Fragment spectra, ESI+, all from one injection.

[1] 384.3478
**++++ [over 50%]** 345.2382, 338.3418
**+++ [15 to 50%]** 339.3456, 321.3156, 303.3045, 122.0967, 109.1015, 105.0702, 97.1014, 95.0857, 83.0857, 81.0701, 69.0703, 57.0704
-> Main product ions: 338.3418 C22H44NO+, 321.3156 C22H41O+, 105.0702 C8H9+, 83.0857 C6H11+. Ion C23H46NO3+, likely [M+H]+ of C23H45NO3; structure open. Elutes at 7.0 min.
Candidates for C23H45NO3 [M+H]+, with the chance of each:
23-amino-23-oxotricosanoic acid, NC(=O)CCCCCCCCCCCCCCCCCCCCCC(=O)O: 0.30
N-Stearoyl valine, CCCCCCCCCCCCCCCCCC(=O)NC(C(=O)O)C(C)C: 0.04
2-(heptadecanoylamino)-4-methylpentanoic acid, CCCCCCCCCCCCCCCCC(=O)NC(CC(C)C)C(=O)O (in silico): 0.03
none of these: 0.63

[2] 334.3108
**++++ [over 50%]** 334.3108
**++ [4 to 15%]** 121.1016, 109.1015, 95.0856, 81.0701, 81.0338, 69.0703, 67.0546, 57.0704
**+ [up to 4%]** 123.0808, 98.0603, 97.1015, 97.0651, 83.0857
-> Assigned ions: 109.1015 C8H13+, 95.0856 C7H11+, 81.0701 C6H9+, 69.0703 C5H9+, 67.0546 C5H7+, 57.0704 C4H9+. Composition C22H40NO+; not identified further. Elutes at 7.0 min.

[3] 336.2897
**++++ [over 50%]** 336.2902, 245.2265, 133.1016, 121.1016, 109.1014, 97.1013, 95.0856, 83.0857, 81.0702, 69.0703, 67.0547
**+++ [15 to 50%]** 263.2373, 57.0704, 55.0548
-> Fragments: 95.0856 C7H11+, 83.0857 C6H11+, 81.0702 C6H9+, 69.0703 C5H9+. Composition C21H38NO2+; not identified further. Elutes at 7.4 min.

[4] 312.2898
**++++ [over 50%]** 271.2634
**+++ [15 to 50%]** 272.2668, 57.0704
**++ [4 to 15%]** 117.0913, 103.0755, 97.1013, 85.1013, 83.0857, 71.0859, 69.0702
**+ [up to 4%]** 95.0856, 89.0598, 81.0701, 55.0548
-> Fragment formulas: 271.2634 C17H35O2+, 117.0913 C6H13O2+, 103.0755 C5H11O2+, 71.0859 C5H11+, 69.0702 C5H9+, 57.0704 C4H9+. Best ion formula, uncertain: C19H38NO2+. Elutes at 7.6 min.

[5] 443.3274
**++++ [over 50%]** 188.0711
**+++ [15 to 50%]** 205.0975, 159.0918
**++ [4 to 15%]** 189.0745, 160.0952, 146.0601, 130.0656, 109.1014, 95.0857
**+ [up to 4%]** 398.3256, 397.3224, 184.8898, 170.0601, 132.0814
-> Marker ions: 159.0918 tryptophan immonium. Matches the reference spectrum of C16:0 N-Acyl Tryptophan. Formula C27H42N2O3, ion [M+H]+, structure CCCCCCCCCCCCCCCC(=O)NC(Cc1c[nH]c2ccccc12)C(=O)O. Chain, branch and double-bond positions are not determined. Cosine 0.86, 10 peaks. Elutes at 6.6 min.

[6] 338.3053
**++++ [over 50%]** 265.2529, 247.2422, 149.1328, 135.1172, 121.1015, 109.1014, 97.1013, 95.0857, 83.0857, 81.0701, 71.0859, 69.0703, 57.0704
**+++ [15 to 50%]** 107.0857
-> Composition C21H40NO2+; not identified further. Another ion of the same compound would help confirm this. Elutes at 7.7 min.

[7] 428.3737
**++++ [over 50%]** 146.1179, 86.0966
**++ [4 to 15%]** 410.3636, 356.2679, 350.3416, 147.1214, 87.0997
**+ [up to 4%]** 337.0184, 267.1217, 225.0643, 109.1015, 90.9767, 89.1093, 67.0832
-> Fragments: 410.3636 C25H48NO3+, 350.3416 C23H44NO+, 146.1179 C7H16NO2+, 86.0966 C5H12N+. Composition C25H50NO4+; not identified further. Likely class: Carboxylic acids and derivatives. Elutes at 6.5 min.

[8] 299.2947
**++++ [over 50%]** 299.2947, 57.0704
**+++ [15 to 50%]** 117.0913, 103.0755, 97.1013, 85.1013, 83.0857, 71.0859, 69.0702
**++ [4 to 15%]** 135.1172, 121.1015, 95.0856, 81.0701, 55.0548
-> Main product ions: 103.0755 C5H11O2+, 71.0859 C5H11+, 57.0704 C4H9+. Composition C19H39O2+; not identified further. Elutes at 7.9 min.

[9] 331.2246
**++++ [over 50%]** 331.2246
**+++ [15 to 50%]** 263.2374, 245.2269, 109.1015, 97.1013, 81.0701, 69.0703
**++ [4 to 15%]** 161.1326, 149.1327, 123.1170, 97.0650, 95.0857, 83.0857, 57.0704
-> Composition C19H32NaO3+; not identified further. Another ion of the same compound would help confirm this. Elutes at 6.4 min.

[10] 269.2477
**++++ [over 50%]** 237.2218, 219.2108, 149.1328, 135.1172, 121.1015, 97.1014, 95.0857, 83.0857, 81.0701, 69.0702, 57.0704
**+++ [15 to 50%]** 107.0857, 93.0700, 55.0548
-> Fragment formulas: 219.2108 C16H27+, 135.1172 C10H15+, 121.1015 C9H13+, 83.0857 C6H11+, 81.0701 C6H9+, 69.0702 C5H9+. Ion C17H33O2+, likely [M+H]+ of C17H32O2; structure open. Elutes at 7.3 min.

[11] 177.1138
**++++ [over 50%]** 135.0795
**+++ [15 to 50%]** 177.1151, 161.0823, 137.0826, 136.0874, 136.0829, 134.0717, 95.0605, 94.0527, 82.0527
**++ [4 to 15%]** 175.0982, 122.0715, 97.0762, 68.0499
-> Composition C9H13N4+; not identified further. Another ion of the same compound would help confirm this. Elutes at 8.0 min.

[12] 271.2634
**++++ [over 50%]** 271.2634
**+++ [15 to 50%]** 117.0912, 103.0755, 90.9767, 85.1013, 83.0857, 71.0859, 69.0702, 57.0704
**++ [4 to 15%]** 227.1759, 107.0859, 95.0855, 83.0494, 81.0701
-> Main product ions: 117.0912 C6H13O2+, 103.0755 C5H11O2+, 85.1013 C6H13+, 83.0857 C6H11+, 69.0702 C5H9+, 57.0704 C4H9+. Ion C17H35O2+, likely [M+H]+ of C17H34O2; structure open. Likely class: Fatty Acyls. Elutes at 9.3 min.

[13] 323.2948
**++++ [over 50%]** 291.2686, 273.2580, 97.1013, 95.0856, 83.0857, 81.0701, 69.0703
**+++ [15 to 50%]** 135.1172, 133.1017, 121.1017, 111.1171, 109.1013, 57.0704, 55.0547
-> Main product ions: 95.0856 C7H11+, 83.0857 C6H11+, 69.0703 C5H9+. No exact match. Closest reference: FA 18:1;O methyl ester ([M+H-H2O]+ 295.2632), shifted by +28.0313 (+C2H4). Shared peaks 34, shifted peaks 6. Ion formula C21H39O2+. Most simply C2H4 more (chain two carbons longer, or two methyls), position undetermined. Elutes at 7.7 min.

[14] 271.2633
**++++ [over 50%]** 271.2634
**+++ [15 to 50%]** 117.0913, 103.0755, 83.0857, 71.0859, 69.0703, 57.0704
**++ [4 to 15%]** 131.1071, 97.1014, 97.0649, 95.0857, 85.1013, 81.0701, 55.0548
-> Fragment formulas: 103.0755 C5H11O2+, 57.0704 C4H9+. Composition C17H35O2+; not identified further. Elutes at 7.6 min.

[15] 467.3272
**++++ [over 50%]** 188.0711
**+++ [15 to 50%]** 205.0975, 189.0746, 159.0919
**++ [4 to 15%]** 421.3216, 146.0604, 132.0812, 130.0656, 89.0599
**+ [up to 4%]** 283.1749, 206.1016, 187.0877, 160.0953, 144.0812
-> Diagnostic: 159.0919 tryptophan immonium. Lipid FA 18:2 amide of tryptophan (C29H42N2O3, [M+H]+), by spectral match. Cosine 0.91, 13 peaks. Elutes at 6.4 min.

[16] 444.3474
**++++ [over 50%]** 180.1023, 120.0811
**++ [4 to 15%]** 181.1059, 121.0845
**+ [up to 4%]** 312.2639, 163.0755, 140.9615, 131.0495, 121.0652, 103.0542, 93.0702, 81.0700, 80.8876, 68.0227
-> Fragments: 180.1023 C10H14NO2+, 120.0811 C8H10N+. Ion C28H46NO3+, likely [M+H]+ of C28H45NO3; structure open. Likely class: Carboxylic acids and derivatives. Elutes at 7.3 min.
Candidates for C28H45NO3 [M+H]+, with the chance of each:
CCCCCCCCCCCCCCCC=CC(=O)NC(Cc1ccccc1)C(=O)OC (in silico): 0.19
none of these: 0.81

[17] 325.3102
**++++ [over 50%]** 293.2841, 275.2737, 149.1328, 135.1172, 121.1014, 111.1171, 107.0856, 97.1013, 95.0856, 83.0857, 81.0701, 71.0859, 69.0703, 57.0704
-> Peaks explained: 135.1172 C10H15+, 121.1014 C9H13+, 83.0857 C6H11+, 81.0701 C6H9+, 69.0703 C5H9+, 57.0704 C4H9+. Composition C21H41O2+; not identified further. Elutes at 8.0 min.

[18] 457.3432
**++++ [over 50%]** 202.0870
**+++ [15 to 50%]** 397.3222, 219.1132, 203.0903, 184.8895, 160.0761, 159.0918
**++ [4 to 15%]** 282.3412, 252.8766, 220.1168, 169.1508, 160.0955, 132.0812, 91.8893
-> Fragment formulas: 202.0870 C12H12NO2+, 159.0918 C10H11N2+. Ion C28H45N2O3+, likely [M+H]+ of C28H44N2O3; structure open. Likely class: Carboxylic acids and derivatives. Elutes at 7.1 min.
Candidates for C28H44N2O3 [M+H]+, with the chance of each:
CCCCCCCCCCCCCCCC(=O)NC(Cc1c[nH]c2ccccc12)C(=O)OC (in silico): 0.21
none of these: 0.79

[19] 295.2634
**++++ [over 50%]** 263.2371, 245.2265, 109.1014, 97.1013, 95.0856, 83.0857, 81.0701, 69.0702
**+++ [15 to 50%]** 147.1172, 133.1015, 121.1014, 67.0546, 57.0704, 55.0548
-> Assigned ions: 245.2265 C18H29+, 83.0857 C6H11+, 69.0702 C5H9+. Composition C19H35O2+; not identified further. Likely class: Fatty Acyls. Elutes at 6.4 min.

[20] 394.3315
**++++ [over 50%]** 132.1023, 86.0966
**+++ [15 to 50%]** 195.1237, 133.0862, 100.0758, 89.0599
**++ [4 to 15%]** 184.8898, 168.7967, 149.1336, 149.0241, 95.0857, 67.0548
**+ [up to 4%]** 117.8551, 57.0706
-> Assigned ions: 132.1023 C6H14NO2+, 86.0966 C5H12N+. [M+H]+ of C24H43NO3. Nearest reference: FA 18:2 amide of leucine; the fit is partial. The chain is known only by its carbons and double bonds. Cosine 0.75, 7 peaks. Elutes at 6.6 min.

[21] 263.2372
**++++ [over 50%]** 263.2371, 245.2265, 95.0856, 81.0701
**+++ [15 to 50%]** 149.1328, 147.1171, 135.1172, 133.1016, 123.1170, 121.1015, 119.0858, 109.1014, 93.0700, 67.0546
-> Peaks explained: 245.2265 C18H29+, 81.0701 C6H9+. Composition C18H31O+; not identified further. Possibly an in-source product of scan 19. Elutes at 6.4 min.

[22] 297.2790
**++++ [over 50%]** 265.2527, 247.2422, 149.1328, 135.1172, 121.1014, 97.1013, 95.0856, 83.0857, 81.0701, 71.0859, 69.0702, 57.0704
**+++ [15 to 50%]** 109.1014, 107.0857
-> Fragment formulas: 247.2422 C18H31+, 135.1172 C10H15+, 83.0857 C6H11+, 69.0702 C5H9+. Composition C19H37O2+; not identified further. Elutes at 6.7 min.

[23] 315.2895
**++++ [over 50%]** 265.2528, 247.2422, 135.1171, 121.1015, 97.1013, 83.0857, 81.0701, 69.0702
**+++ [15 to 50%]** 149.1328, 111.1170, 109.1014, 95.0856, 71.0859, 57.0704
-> Ion C19H39O3+, likely [M+H]+ of C19H38O3; structure open. Likely class: Fatty Acyls. Elutes at 6.7 min.

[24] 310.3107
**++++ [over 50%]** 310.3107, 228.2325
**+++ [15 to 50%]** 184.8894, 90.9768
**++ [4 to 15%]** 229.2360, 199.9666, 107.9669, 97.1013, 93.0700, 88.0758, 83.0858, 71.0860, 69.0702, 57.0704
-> Peaks explained: 228.2325 C14H30NO+, 97.1013 C7H13+, 93.0700 C7H9+, 88.0758 C4H10NO+, 83.0858 C6H11+, 71.0860 C5H11+. Composition C20H40NO+; not identified further. Elutes at 7.0 min.

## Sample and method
Species: Homo sapiens
Acquired on: Q Exactive
Preparation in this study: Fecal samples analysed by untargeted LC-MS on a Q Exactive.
Clinical group: inflammatory bowel disease
Material: feces
Title: IBD Stool Samples Metabolomics
Keywords: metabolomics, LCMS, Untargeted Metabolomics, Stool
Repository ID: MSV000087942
